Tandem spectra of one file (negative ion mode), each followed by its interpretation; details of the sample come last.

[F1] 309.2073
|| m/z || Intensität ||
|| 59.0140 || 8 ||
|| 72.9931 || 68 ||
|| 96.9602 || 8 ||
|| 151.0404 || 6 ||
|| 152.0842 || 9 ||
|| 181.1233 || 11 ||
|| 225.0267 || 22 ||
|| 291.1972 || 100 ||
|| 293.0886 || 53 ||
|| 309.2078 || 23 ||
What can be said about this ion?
The ion is C18H29O4-. Collision energy 27.5.
Assigned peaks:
- 59.0140: C2H3O2-
- 72.9931: C2HO3-
- 151.0404: C8H7O3-
- 181.1233: C11H17O2-
- 291.1972: C18H27O3- loss of H2O
- 309.2078: C18H29O4- (precursor)

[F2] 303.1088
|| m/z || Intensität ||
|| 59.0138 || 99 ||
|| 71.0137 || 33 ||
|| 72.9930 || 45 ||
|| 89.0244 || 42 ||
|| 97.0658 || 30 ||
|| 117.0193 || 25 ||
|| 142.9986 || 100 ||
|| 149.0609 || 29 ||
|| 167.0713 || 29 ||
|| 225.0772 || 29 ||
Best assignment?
The ion is C13H19O8-. Collision energy 27.5.
Assigned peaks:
- 59.0138: C2H3O2-
- 71.0137: C3H3O2-
- 72.9930: C2HO3-
- 89.0244: C3H5O3-
- 97.0658: C6H9O-
- 117.0193: C4H5O4-
- 142.9986: C5H3O5-
- 149.0609: C9H9O2-
- 167.0713: C9H11O3-
- 225.0772: C11H13O5- loss of C2H6O3

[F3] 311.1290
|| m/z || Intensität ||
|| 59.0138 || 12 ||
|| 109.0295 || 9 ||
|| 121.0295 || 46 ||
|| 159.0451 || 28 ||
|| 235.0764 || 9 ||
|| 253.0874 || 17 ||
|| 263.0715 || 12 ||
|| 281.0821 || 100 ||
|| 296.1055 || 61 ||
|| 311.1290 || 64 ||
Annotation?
Likely formula C19H20O4 ([M-H]-, ion C19H19O4-). Collision energy 27.5.
Assigned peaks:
- 59.0138: C2H3O2-
- 109.0295: C6H5O2-
- 121.0295: C7H5O2-
- 159.0451: C10H7O2-
- 235.0764: C16H11O2- loss of C3H8O2
- 253.0874: C16H13O3- loss of C3H6O
- 263.0715: C17H11O3- loss of C2H8O
- 281.0821: C17H13O4- loss of C2H6
- 296.1055: C18H16O4-•
- 311.1290: C19H19O4- (precursor)

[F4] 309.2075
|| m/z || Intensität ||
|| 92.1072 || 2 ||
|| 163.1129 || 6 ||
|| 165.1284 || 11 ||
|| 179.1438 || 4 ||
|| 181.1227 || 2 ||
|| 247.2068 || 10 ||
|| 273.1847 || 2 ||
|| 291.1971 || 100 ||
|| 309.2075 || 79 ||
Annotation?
The ion is C18H29O4-. Collision energy 27.5.
Assigned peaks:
- 163.1129: C11H15O-
- 165.1284: C11H17O-
- 179.1438: C12H19O-
- 247.2068: C17H27O- loss of CH2O3
- 291.1971: C18H27O3- loss of H2O
- 309.2075: C18H29O4- (precursor)

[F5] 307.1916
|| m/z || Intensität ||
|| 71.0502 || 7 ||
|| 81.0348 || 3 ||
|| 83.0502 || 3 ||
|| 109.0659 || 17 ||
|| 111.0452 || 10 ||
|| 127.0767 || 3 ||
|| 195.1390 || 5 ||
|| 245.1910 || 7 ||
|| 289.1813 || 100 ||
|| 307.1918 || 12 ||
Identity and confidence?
The ion is C18H27O4-. Collision energy 27.5.
Assigned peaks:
- 71.0502: C4H7O-
- 109.0659: C7H9O-
- 111.0452: C6H7O2-
- 195.1390: C12H19O2-
- 245.1910: C17H25O- loss of CH2O3
- 289.1813: C18H25O3- loss of H2O
- 307.1918: C18H27O4- (precursor)

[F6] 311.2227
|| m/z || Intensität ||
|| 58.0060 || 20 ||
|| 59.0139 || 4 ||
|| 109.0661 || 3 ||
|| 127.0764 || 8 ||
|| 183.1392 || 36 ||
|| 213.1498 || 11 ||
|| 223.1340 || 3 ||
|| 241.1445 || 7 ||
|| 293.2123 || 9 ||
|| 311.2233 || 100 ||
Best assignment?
The ion is C18H31O4-. Collision energy 27.5.
Assigned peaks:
- 59.0139: C2H3O2-
- 109.0661: C7H9O-
- 127.0764: C7H11O2-
- 183.1392: C11H19O2-
- 213.1498: C12H21O3- loss of C6H10O
- 223.1340: C13H19O3- loss of C5H12O
- 241.1445: C13H21O4- loss of C5H10
- 293.2123: C18H29O3- loss of H2O
- 311.2233: C18H31O4- (precursor)

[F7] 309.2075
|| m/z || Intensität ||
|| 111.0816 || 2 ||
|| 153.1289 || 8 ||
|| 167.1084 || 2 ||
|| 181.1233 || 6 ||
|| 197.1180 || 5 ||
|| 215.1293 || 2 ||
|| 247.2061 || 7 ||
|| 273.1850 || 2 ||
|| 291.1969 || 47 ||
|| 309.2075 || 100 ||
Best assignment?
The ion is C18H29O4-. Collision energy 27.5.
Assigned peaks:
- 111.0816: C7H11O-
- 153.1289: C10H17O-
- 167.1084: C10H15O2-
- 181.1233: C11H17O2-
- 197.1180: C11H17O3-
- 215.1293: C11H19O4- loss of C7H10
- 247.2061: C17H27O- loss of CH2O3
- 291.1969: C18H27O3- loss of H2O
- 309.2075: C18H29O4- (precursor)

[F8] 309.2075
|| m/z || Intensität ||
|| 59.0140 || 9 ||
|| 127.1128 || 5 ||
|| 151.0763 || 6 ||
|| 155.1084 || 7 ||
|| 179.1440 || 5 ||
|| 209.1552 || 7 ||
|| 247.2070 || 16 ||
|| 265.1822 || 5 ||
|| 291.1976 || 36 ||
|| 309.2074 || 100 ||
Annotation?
The ion is C18H29O4-. Class: Fatty Acyls. Collision energy 27.5.
Assigned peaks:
- 59.0140: C2H3O2-
- 127.1128: C8H15O-
- 151.0763: C9H11O2-
- 155.1084: C9H15O2-
- 179.1440: C12H19O-
- 209.1552: C13H21O2-
- 247.2070: C17H27O- loss of CH2O3
- 265.1822: C16H25O3- loss of C2H4O
- 291.1976: C18H27O3- loss of H2O
- 309.2074: C18H29O4- (precursor)

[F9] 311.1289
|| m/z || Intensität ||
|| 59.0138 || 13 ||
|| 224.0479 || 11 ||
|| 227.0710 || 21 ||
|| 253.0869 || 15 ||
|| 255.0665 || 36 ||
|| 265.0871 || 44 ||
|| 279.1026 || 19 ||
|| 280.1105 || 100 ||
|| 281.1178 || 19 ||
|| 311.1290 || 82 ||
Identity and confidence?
Likely formula C19H20O4 ([M-H]-, ion C19H19O4-). Collision energy 27.5.
Assigned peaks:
- 59.0138: C2H3O2-
- 224.0479: C14H8O3-•
- 227.0710: C14H11O3- loss of C5H8O
- 253.0869: C16H13O3- loss of C3H6O
- 255.0665: C15H11O4- loss of C4H8
- 265.0871: C17H13O3- loss of C2H6O
- 279.1026: C18H15O3- loss of CH4O
- 280.1105: C18H16O3-•
- 281.1178: C18H17O3- loss of CH2O
- 311.1290: C19H19O4- (precursor)

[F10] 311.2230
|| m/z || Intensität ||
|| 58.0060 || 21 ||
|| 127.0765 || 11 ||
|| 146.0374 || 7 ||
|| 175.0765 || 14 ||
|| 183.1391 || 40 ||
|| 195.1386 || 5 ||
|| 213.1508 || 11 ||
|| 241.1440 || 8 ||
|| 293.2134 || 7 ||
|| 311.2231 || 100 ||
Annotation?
The ion is C18H31O4-. Collision energy 27.5.
Assigned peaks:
- 127.0765: C7H11O2-
- 183.1391: C11H19O2-
- 195.1386: C12H19O2-
- 241.1440: C13H21O4- loss of C5H10
- 293.2134: C18H29O3- loss of H2O
- 311.2231: C18H31O4- (precursor)

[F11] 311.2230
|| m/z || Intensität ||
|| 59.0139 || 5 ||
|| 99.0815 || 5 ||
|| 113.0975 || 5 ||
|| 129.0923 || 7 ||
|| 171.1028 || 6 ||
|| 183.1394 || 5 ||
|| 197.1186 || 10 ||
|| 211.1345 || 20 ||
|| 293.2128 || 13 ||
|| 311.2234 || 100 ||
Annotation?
The ion is C18H31O4-. Collision energy 27.5.
Assigned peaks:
- 59.0139: C2H3O2-
- 99.0815: C6H11O-
- 113.0975: C7H13O-
- 129.0923: C7H13O2-
- 171.1028: C9H15O3-
- 183.1394: C11H19O2-
- 197.1186: C11H17O3-
- 211.1345: C12H19O3-
- 293.2128: C18H29O3- loss of H2O
- 311.2234: C18H31O4- (precursor)

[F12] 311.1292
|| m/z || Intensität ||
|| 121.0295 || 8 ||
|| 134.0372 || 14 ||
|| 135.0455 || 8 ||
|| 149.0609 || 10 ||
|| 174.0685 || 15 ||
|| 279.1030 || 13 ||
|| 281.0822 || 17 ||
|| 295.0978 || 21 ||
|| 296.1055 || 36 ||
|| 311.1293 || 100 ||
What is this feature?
Likely formula C19H20O4 ([M-H]-, ion C19H19O4-). Collision energy 27.5.
Assigned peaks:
- 121.0295: C7H5O2-
- 134.0372: C8H6O2-•
- 135.0455: C8H7O2-
- 149.0609: C9H9O2-
- 174.0685: C11H10O2-•
- 279.1030: C18H15O3- loss of CH4O
- 281.0822: C17H13O4- loss of C2H6
- 295.0978: C18H15O4- loss of CH4
- 296.1055: C18H16O4-•
- 311.1293: C19H19O4- (precursor)

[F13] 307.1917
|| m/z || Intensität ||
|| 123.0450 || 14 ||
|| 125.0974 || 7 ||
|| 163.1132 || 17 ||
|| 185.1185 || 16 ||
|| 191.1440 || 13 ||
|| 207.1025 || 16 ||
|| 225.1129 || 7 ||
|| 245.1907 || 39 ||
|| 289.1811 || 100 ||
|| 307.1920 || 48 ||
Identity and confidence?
The ion is C18H27O4-. Collision energy 27.5.
Assigned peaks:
- 123.0450: C7H7O2-
- 125.0974: C8H13O-
- 163.1132: C11H15O-
- 185.1185: C10H17O3-
- 191.1440: C13H19O-
- 207.1025: C12H15O3-
- 225.1129: C12H17O4- loss of C6H10
- 245.1907: C17H25O- loss of CH2O3
- 289.1811: C18H25O3- loss of H2O
- 307.1920: C18H27O4- (precursor)

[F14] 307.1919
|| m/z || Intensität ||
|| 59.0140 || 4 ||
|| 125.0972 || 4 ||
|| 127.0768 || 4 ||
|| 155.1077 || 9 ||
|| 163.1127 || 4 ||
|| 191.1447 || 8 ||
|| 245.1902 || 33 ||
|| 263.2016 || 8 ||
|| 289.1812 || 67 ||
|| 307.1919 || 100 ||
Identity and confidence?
The ion is C18H27O4-. Collision energy 27.5.
Assigned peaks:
- 59.0140: C2H3O2-
- 125.0972: C8H13O-
- 127.0768: C7H11O2-
- 155.1077: C9H15O2-
- 163.1127: C11H15O-
- 191.1447: C13H19O-
- 263.2016: C17H27O2- loss of CO2
- 289.1812: C18H25O3- loss of H2O
- 307.1919: C18H27O4- (precursor)

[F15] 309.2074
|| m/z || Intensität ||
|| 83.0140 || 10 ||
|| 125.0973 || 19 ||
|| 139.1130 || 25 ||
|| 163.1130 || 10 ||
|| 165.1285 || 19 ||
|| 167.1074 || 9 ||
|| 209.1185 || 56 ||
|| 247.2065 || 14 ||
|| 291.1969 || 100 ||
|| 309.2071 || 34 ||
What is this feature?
The ion is C18H29O4-. Collision energy 27.5.
Assigned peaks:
- 83.0140: C4H3O2-
- 125.0973: C8H13O-
- 139.1130: C9H15O-
- 163.1130: C11H15O-
- 165.1285: C11H17O-
- 167.1074: C10H15O2-
- 209.1185: C12H17O3-
- 247.2065: C17H27O- loss of CH2O3
- 291.1969: C18H27O3- loss of H2O
- 309.2071: C18H29O4- (precursor)

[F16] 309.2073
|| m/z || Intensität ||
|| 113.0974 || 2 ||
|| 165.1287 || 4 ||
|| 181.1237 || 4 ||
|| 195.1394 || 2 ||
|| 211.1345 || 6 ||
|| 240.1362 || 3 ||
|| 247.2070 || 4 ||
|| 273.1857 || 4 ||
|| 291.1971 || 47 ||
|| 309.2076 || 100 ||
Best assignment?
The ion is C18H29O4-. Collision energy 27.5.
Assigned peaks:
- 113.0974: C7H13O-
- 165.1287: C11H17O-
- 181.1237: C11H17O2-
- 195.1394: C12H19O2-
- 211.1345: C12H19O3- loss of C6H10O
- 247.2070: C17H27O- loss of CH2O3
- 273.1857: C18H25O2- loss of 2 H2O
- 291.1971: C18H27O3- loss of H2O
- 309.2076: C18H29O4- (precursor)

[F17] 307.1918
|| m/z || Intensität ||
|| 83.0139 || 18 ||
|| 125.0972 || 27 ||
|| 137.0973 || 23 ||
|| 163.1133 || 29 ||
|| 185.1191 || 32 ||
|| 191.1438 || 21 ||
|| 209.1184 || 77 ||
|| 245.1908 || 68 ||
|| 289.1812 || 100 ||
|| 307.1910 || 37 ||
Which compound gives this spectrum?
The ion is C18H27O4-. Collision energy 27.5.
Assigned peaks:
- 83.0139: C4H3O2-
- 125.0972: C8H13O-
- 137.0973: C9H13O-
- 163.1133: C11H15O-
- 185.1191: C10H17O3-
- 191.1438: C13H19O-
- 209.1184: C12H17O3- loss of C6H10O
- 245.1908: C17H25O- loss of CH2O3
- 289.1812: C18H25O3- loss of H2O
- 307.1910: C18H27O4- (precursor)

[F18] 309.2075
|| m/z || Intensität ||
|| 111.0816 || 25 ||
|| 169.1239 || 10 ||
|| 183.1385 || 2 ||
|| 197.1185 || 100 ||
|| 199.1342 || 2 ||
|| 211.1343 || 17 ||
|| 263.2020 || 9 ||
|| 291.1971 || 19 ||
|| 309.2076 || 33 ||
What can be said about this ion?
The ion is C18H29O4-. Collision energy 27.5.
Assigned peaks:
- 111.0816: C7H11O-
- 169.1239: C10H17O2-
- 197.1185: C11H17O3-
- 211.1343: C12H19O3- loss of C6H10O
- 263.2020: C17H27O2- loss of CH2O2
- 291.1971: C18H27O3- loss of H2O
- 309.2076: C18H29O4- (precursor)

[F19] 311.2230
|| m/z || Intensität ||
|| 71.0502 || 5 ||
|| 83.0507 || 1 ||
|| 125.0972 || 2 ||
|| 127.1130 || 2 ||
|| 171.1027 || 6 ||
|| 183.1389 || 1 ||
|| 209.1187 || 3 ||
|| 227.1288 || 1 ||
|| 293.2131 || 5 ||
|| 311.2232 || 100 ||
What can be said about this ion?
The ion is C18H31O4-. Class: Fatty Acyls. Collision energy 27.5.
Assigned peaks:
- 71.0502: C4H7O-
- 83.0507: C5H7O-
- 125.0972: C8H13O-
- 127.1130: C8H15O-
- 171.1027: C9H15O3-
- 183.1389: C11H19O2-
- 209.1187: C12H17O3-
- 227.1288: C12H19O4- loss of C6H12
- 293.2131: C18H29O3- loss of H2O
- 311.2232: C18H31O4- (precursor)

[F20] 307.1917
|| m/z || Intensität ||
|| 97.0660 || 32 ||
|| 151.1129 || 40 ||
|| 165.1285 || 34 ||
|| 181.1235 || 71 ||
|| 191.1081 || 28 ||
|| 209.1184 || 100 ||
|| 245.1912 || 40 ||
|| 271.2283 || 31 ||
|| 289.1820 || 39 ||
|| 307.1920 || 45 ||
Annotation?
The ion is C18H27O4-. Collision energy 27.5.
Assigned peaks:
- 97.0660: C6H9O-
- 151.1129: C10H15O-
- 165.1285: C11H17O-
- 181.1235: C11H17O2-
- 191.1081: C12H15O2-
- 209.1184: C12H17O3- loss of C6H10O
- 245.1912: C17H25O- loss of CH2O3
- 289.1820: C18H25O3- loss of H2O
- 307.1920: C18H27O4- (precursor)

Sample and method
Source given for the study: Cycas revoluta
MS platform: Q Exactive
Study: Reference metabolome of Cycas revoluta, several tissues, redundant spectra removed
